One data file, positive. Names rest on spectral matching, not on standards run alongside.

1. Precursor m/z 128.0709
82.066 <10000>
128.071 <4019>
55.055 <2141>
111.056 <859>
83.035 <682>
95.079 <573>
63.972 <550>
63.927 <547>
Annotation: The ion is C6H10NO2+. (p = 1.00). It comes off at 772 s. Energy setting: 35.
Annotated peaks: 55.055 = C4H7+ (loss of C2H3NO2); 82.066 = C5H8N+ (loss of CH2O2); 128.071 = C6H10NO2+ (precursor)
Chance of each structure: 0.16 O=C(O)C1=NCCCC1 as [M+H]+; 0.07 Isoguvacine, O=C(O)C1=CCNCC1 as [M+H]+; 0.04 O=C(O)C1CCC(O)CN1 as [M+H-H2O]+; 0.04 4-Methylene-proline, C=C1CNC(C(=O)O)C1 as [M+H]+; 0.69 something else

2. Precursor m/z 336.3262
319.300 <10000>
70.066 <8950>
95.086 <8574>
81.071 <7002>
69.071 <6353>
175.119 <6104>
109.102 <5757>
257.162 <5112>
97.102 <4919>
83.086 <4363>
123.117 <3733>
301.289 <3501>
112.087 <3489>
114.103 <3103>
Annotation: The ion is C22H42NO+. (p = 0.94). It comes off at 783 s. Energy setting: 35.
Annotated peaks: 69.071 = C5H9+; 70.066 = C4H8N+; 81.071 = C6H9+; 83.086 = C6H11+; 95.086 = C7H11+; 97.102 = C7H13+; 109.102 = C8H13+; 123.117 = C9H15+; 301.289 = C22H37+ (loss of H2O + NH3); 319.300 = C22H39O+ (loss of NH3)

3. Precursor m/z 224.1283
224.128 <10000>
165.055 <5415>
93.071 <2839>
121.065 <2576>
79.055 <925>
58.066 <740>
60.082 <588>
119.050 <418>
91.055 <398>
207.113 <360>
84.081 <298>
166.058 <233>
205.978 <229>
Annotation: The ion is C12H18NO3+. (p = 1.00). It comes off at 783 s. Energy setting: 35.
Annotated peaks: 58.066 = C3H8N+; 60.082 = C3H10N+; 79.055 = C6H7+; 84.081 = C5H10N+; 91.055 = C7H7+; 93.071 = C7H9+; 119.050 = C8H7O+; 121.065 = C8H9O+; 165.055 = C9H9O3+ (loss of C3H9N); 224.128 = C12H18NO3+ (precursor)
Chance of each structure for C12H18NO3 [M]+: 0.10 tyrosine betaine, C[N+](C)(C)C(Cc1ccc(O)cc1)C(=O)O; 0.05 C[N+](C)(C)CC(OC(=O)O)c1ccccc1 (in silico); 0.85 something else

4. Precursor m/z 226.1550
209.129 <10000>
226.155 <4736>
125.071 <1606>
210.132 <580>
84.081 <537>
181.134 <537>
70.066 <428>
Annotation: C11H20N3O2+; most likely C11H19N3O2 as [M+H]+. No structure assigned. Class: Carboxylic acids and derivatives. (p = 0.98). It comes off at 779 s. Energy setting: 35.
Annotated peaks: 70.066 = C4H8N+; 84.081 = C5H10N+; 125.071 = C6H9N2O+; 181.134 = C10H17N2O+ (loss of CH3NO); 209.129 = C11H17N2O2+ (loss of NH3); 226.155 = C11H20N3O2+ (precursor)
Chance of each structure for C11H19N3O2 [M+H]+: 0.40 NCCCCC1NC(=O)C2CCCN2C1=O; 0.60 something else

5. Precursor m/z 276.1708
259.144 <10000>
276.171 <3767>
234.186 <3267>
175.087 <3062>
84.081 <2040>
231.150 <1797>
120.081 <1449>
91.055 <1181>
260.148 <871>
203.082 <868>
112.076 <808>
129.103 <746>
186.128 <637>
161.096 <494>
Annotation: The ion is C15H22N3O2+. (p = 0.98). It comes off at 771 s. Energy setting: 35.
Annotated peaks: 84.081 = C5H10N+; 91.055 = C7H7+; 112.076 = C6H10NO+; 120.081 = C8H10N+; 129.103 = C6H13N2O+; 161.096 = C11H13O+; 175.087 = C10H11N2O+; 186.128 = C13H16N+ (loss of C2H6N2O2); 203.082 = C11H11N2O2+ (loss of C4H11N); 231.150 = C14H19N2O+ (loss of CH3NO); 259.144 = C15H19N2O2+ (loss of NH3); 276.171 = C15H22N3O2+ (precursor)

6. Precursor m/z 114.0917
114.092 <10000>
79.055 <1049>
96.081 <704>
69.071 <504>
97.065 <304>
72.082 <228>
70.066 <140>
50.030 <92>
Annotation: The ion is C6H12NO+. (p = 1.00). It comes off at 776 s. Energy setting: 35.
Annotated peaks: 69.071 = C5H9+ (loss of CH3NO); 70.066 = C4H8N+ (loss of C2H4O); 72.082 = C4H10N+ (loss of C2H2O); 79.055 = C6H7+ (loss of H2O + NH3); 96.081 = C6H10N+ (loss of H2O); 97.065 = C6H9O+ (loss of NH3); 114.092 = C6H12NO+ (precursor)

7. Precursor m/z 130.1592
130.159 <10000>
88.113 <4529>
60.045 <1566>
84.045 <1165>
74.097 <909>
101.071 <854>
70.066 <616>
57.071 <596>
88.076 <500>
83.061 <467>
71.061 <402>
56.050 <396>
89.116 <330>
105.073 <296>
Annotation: The ion is C8H20N+. Class: Organonitrogen compounds. (p = 0.97). It comes off at 776 s. Energy setting: 35.
Annotated peaks: 57.071 = C4H9+ (loss of C4H11N); 74.097 = C4H12N+ (loss of C4H8); 88.113 = C5H14N+ (loss of C3H6); 130.159 = C8H20N+ (precursor)

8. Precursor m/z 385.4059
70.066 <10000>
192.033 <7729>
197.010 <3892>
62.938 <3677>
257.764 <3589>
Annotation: Unassigned. It comes off at 775 s. Energy setting: 35.

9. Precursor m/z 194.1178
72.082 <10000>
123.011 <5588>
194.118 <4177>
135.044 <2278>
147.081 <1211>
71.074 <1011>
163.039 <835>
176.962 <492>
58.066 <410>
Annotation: The ion is C11H16NO2+. (p = 1.00). It comes off at 773 s. Energy setting: 35.
Annotated peaks: 58.066 = C3H8N+; 72.082 = C4H10N+; 135.044 = C8H7O2+ (loss of C3H9N); 147.081 = C10H11O+ (loss of CH5NO); 194.118 = C11H16NO2+ (precursor)

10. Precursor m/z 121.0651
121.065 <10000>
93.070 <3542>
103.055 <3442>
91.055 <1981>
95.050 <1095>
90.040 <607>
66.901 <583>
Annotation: The ion is C8H9O+. (p = 1.00). It comes off at 782 s. Energy setting: 35.
Annotated peaks: 91.055 = C7H7+ (loss of CH2O); 93.070 = C7H9+ (loss of CO); 95.050 = C6H7O+ (loss of C2H2); 103.055 = C8H7+ (loss of H2O); 121.065 = C8H9O+ (precursor)

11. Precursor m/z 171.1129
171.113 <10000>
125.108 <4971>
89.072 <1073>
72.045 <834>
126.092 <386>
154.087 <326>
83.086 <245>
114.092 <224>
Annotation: The ion is C8H15N2O2+. (p = 0.99). It comes off at 780 s. Energy setting: 35.
Annotated peaks: 72.045 = C3H6NO+ (loss of C5H9NO); 83.086 = C6H11+ (loss of C2H4N2O2); 89.072 = C3H9N2O+ (loss of C5H6O); 114.092 = C6H12NO+ (loss of C2H3NO); 125.108 = C7H13N2+ (loss of CH2O2); 126.092 = C7H12NO+ (loss of CH3NO); 154.087 = C8H12NO2+ (loss of NH3); 171.113 = C8H15N2O2+ (precursor)

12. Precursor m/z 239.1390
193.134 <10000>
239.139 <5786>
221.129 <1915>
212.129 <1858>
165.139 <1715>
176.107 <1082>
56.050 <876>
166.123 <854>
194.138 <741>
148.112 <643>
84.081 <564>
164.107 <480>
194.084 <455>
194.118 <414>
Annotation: The ion is C12H19N2O3+. Class: Carboxylic acids and derivatives. (p = 0.98). It comes off at 783 s. Energy setting: 35.
Annotated peaks: 56.050 = C3H6N+; 84.081 = C5H10N+; 148.112 = C10H14N+ (loss of C2H5NO3); 164.107 = C10H14NO+ (loss of C2H5NO2); 165.139 = C10H17N2+ (loss of C2H2O3); 166.123 = C10H16NO+ (loss of C2H3NO2); 176.107 = C11H14NO+ (loss of CH5NO2); 193.134 = C11H17N2O+ (loss of CH2O2); 194.118 = C11H16NO2+ (loss of CH3NO); 212.129 = C11H18NO3+ (loss of HCN); 221.129 = C12H17N2O2+ (loss of H2O); 239.139 = C12H19N2O3+ (precursor)

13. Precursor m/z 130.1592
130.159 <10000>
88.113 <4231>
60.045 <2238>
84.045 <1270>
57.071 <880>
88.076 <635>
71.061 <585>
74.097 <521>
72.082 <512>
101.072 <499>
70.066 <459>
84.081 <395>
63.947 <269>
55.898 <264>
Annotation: The ion is C8H20N+. (p = 0.97). It comes off at 786 s. Energy setting: 35.
Annotated peaks: 57.071 = C4H9+ (loss of C4H11N); 72.082 = C4H10N+ (loss of C4H10); 74.097 = C4H12N+ (loss of C4H8); 88.113 = C5H14N+ (loss of C3H6); 130.159 = C8H20N+ (precursor)

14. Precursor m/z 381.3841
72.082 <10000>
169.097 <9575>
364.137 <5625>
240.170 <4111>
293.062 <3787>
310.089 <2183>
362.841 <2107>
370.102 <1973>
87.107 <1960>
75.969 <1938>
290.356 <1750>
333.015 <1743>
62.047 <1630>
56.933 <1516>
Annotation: Not annotated. It comes off at 784 s. Energy setting: 35.

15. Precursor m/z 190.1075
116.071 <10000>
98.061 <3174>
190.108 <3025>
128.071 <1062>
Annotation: The ion is C8H16NO4+. (p = 1.00). It comes off at 771 s. Energy setting: 35.
Annotated peaks: 98.061 = C5H8NO+ (loss of C3H8O3); 116.071 = C5H10NO2+ (loss of C3H6O2); 128.071 = C6H10NO2+ (loss of C2H6O2); 190.108 = C8H16NO4+ (precursor)

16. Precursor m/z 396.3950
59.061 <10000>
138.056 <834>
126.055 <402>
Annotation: The ion is C24H50N3O+. This ion alone may not settle the call. (p = 0.93). It comes off at 777 s. Energy setting: 35.
Annotated peaks: 59.061 = C2H7N2+

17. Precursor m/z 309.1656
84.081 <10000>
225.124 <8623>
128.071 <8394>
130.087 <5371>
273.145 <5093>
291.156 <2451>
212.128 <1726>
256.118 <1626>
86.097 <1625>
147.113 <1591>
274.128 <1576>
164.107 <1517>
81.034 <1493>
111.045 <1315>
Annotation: C12H24N2O7, [M+H]+: fructosyl-lysine or an isomer (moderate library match). NC(CCCCNCC(=O)C(O)C(O)C(O)CO)C(=O)O. It comes off at 781 s. Energy setting: 35.
Annotated peaks: 81.034 = C5H5O+; 84.081 = C5H10N+; 86.097 = C5H12N+; 111.045 = C6H7O2+; 128.071 = C6H10NO2+; 130.087 = C6H12NO2+; 147.113 = C6H15N2O2+; 164.107 = C10H14NO+; 212.128 = C11H18NO3+ (loss of CH7NO4); 225.124 = C11H17N2O3+ (loss of CH8O4); 256.118 = C12H18NO5+ (loss of 2 H2O + NH3); 273.145 = C12H21N2O5+ (loss of 2 H2O); 291.156 = C12H23N2O6+ (loss of H2O)

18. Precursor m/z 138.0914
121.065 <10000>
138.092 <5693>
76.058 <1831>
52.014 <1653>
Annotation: The ion is C8H12NO+. (p = 1.00). It comes off at 782 s. Energy setting: 35.
Annotated peaks: 121.065 = C8H9O+ (loss of NH3); 138.092 = C8H12NO+ (precursor)

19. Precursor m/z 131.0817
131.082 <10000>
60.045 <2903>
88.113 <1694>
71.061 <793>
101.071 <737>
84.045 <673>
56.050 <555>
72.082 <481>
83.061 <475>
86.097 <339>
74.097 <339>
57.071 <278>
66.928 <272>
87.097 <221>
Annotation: The ion is C5H11N2O2+. (p = 0.95). It comes off at 785 s. Energy setting: 35.
Annotated peaks: 56.050 = C3H6N+ (loss of C2H5NO2); 57.071 = C4H9+ (loss of CH2N2O2); 60.045 = C2H6NO+ (loss of C3H5NO); 71.061 = C3H7N2+ (loss of C2H4O2); 72.082 = C4H10N+ (loss of CHNO2); 83.061 = C4H7N2+ (loss of CH4O2); 84.045 = C4H6NO+ (loss of CH5NO); 101.071 = C4H9N2O+ (loss of CH2O); 131.082 = C5H11N2O2+ (precursor)

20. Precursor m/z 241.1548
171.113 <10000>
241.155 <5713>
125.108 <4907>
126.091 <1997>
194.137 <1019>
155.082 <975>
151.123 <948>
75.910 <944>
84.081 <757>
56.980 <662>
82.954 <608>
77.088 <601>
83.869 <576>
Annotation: The ion is C12H21N2O3+. (p = 0.91). It comes off at 784 s. Energy setting: 35.
Annotated peaks: 84.081 = C5H10N+; 125.108 = C7H13N2+; 126.091 = C7H12NO+; 151.123 = C9H15N2+ (loss of C3H6O3); 155.082 = C7H11N2O2+ (loss of C5H10O); 171.113 = C8H15N2O2+ (loss of C4H6O); 241.155 = C12H21N2O3+ (precursor)

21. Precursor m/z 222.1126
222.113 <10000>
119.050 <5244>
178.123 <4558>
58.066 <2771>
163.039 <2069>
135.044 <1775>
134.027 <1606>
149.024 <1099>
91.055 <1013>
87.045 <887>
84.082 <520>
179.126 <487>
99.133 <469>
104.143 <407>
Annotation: The ion is C12H16NO3+. (p = 1.00). It comes off at 774 s. Energy setting: 35.
Annotated peaks: 58.066 = C3H8N+; 84.082 = C5H10N+; 87.045 = C4H7O2+; 91.055 = C7H7+; 119.050 = C8H7O+; 135.044 = C8H7O2+ (loss of C4H9NO); 149.024 = C8H5O3+ (loss of C4H11N); 163.039 = C9H7O3+ (loss of C3H9N); 178.123 = C11H16NO+ (loss of CO2); 222.113 = C12H16NO3+ (precursor)
Chance of each structure for C12H16NO3 [M]+: 0.09 C[N+](C)(C)CC(=O)c1ccc(C(=O)O)cc1 (in silico); 0.07 C[N+](C)(C)C(C(=O)O)C(=O)c1ccccc1 (in silico); 0.84 something else

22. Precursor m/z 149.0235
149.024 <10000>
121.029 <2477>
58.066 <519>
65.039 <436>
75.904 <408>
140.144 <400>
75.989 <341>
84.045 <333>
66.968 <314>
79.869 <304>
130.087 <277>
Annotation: The ion is C8H5O3+. (p = 0.91). It comes off at 783 s. Energy setting: 35.
Annotated peaks: 65.039 = C5H5+ (loss of C3O3); 121.029 = C7H5O2+ (loss of CO); 149.024 = C8H5O3+ (precursor)

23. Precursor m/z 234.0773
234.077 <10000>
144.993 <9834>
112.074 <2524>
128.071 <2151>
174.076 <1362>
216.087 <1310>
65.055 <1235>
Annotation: C7H17NNaO4S+; most likely C7H17NO4S as [M+Na]+. No structure assigned. Class: Organic sulfonic acids and derivatives. (p = 0.95). It comes off at 773 s. Energy setting: 35.
Annotated peaks: 112.074 = C4H11NNaO+; 128.071 = C6H10NO2+; 144.993 = C3H6NaO3S+ (loss of C4H11NO); 234.077 = C7H17NNaO4S+ (precursor)
Chance of each structure for C7H17NO4S [M+Na]+: 0.32 C[N+](C)(CCO)CCCS(=O)(=O)[O-]; 0.68 something else

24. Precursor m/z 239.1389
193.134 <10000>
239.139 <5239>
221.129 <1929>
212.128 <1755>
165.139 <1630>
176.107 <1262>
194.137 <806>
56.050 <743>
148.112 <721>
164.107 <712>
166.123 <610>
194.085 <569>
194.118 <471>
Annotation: The ion is C12H19N2O3+. (p = 0.98). It comes off at 772 s. Energy setting: 35.
Annotated peaks: 56.050 = C3H6N+; 148.112 = C10H14N+ (loss of C2H5NO3); 164.107 = C10H14NO+ (loss of C2H5NO2); 165.139 = C10H17N2+ (loss of C2H2O3); 166.123 = C10H16NO+ (loss of C2H3NO2); 176.107 = C11H14NO+ (loss of CH5NO2); 193.134 = C11H17N2O+ (loss of CH2O2); 194.118 = C11H16NO2+ (loss of CH3NO); 212.128 = C11H18NO3+ (loss of HCN); 221.129 = C12H17N2O2+ (loss of H2O); 239.139 = C12H19N2O3+ (precursor)

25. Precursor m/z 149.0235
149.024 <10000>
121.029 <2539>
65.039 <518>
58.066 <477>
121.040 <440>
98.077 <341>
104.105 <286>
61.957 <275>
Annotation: The ion is C8H5O3+. (p = 1.00). It comes off at 773 s. Energy setting: 35.
Annotated peaks: 65.039 = C5H5+ (loss of C3O3); 121.029 = C7H5O2+ (loss of CO); 149.024 = C8H5O3+ (precursor)

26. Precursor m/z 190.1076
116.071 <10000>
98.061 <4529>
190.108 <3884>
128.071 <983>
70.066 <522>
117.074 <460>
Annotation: The ion is C8H16NO4+. Class: Carboxylic acids and derivatives. (p = 1.00). It comes off at 782 s. Energy setting: 35.
Annotated peaks: 70.066 = C4H8N+; 98.061 = C5H8NO+ (loss of C3H8O3); 116.071 = C5H10NO2+ (loss of C3H6O2); 128.071 = C6H10NO2+ (loss of C2H6O2); 190.108 = C8H16NO4+ (precursor)

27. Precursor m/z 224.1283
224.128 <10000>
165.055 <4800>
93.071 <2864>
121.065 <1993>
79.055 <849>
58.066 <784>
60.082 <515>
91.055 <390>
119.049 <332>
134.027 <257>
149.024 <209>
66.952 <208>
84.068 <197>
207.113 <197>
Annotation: The ion is C12H18NO3+. (p = 1.00). It comes off at 772 s. Energy setting: 35.
Annotated peaks: 58.066 = C3H8N+; 60.082 = C3H10N+; 79.055 = C6H7+; 91.055 = C7H7+; 93.071 = C7H9+; 119.049 = C8H7O+; 121.065 = C8H9O+; 165.055 = C9H9O3+ (loss of C3H9N); 224.128 = C12H18NO3+ (precursor)
Chance of each structure for C12H18NO3 [M]+: 0.10 tyrosine betaine, C[N+](C)(C)C(Cc1ccc(O)cc1)C(=O)O; 0.05 C[N+](C)(C)CC(OC(=O)O)c1ccccc1 (in silico); 0.85 something else

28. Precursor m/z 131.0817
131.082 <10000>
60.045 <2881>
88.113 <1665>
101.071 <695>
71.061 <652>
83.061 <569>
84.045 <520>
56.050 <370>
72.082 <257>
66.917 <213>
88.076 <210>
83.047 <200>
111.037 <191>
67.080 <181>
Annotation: The ion is C5H11N2O2+. (p = 0.95). It comes off at 774 s. Energy setting: 35.
Annotated peaks: 56.050 = C3H6N+ (loss of C2H5NO2); 60.045 = C2H6NO+ (loss of C3H5NO); 71.061 = C3H7N2+ (loss of C2H4O2); 72.082 = C4H10N+ (loss of CHNO2); 83.061 = C4H7N2+ (loss of CH4O2); 84.045 = C4H6NO+ (loss of CH5NO); 88.076 = C4H10NO+ (loss of HNCO); 101.071 = C4H9N2O+ (loss of CH2O); 131.082 = C5H11N2O2+ (precursor)

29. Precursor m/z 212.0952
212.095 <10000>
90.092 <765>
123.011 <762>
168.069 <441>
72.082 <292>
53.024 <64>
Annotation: The ion is C7H18NO4S+. (p = 1.00). It comes off at 780 s. Energy setting: 35.
Annotated peaks: 72.082 = C4H10N+; 90.092 = C4H12NO+; 123.011 = C3H7O3S+ (loss of C4H11NO); 168.069 = C5H14NO3S+ (loss of C2H4O); 212.095 = C7H18NO4S+ (precursor)

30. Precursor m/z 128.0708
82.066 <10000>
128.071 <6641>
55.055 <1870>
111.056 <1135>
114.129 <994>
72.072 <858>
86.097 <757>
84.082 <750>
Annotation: The ion is C6H10NO2+. (p = 1.00). It comes off at 783 s. Energy setting: 35.
Annotated peaks: 55.055 = C4H7+ (loss of C2H3NO2); 82.066 = C5H8N+ (loss of CH2O2); 84.082 = C5H10N+ (loss of CO2); 128.071 = C6H10NO2+ (precursor)
Chance of each structure: 0.15 O=C(O)C1=NCCCC1 as [M+H]+; 0.07 Isoguvacine, O=C(O)C1=CCNCC1 as [M+H]+; 0.04 O=C(O)C1CCC(O)CN1 as [M+H-H2O]+; 0.04 4-Methylene-proline, C=C1CNC(C(=O)O)C1 as [M+H]+; 0.70 something else

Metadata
Species: Bacteroides thetaiotaomicron
MS platform: Thermo Q-Exactive HF
Preparation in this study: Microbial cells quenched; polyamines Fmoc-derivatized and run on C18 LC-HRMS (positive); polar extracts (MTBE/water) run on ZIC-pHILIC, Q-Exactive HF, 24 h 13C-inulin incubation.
Method: HILIC-HRMS
Time: 24 h
Treatment: 13C-labelled inulin tracer
Strain: ATCC 29148
Material: microbial cells
Title: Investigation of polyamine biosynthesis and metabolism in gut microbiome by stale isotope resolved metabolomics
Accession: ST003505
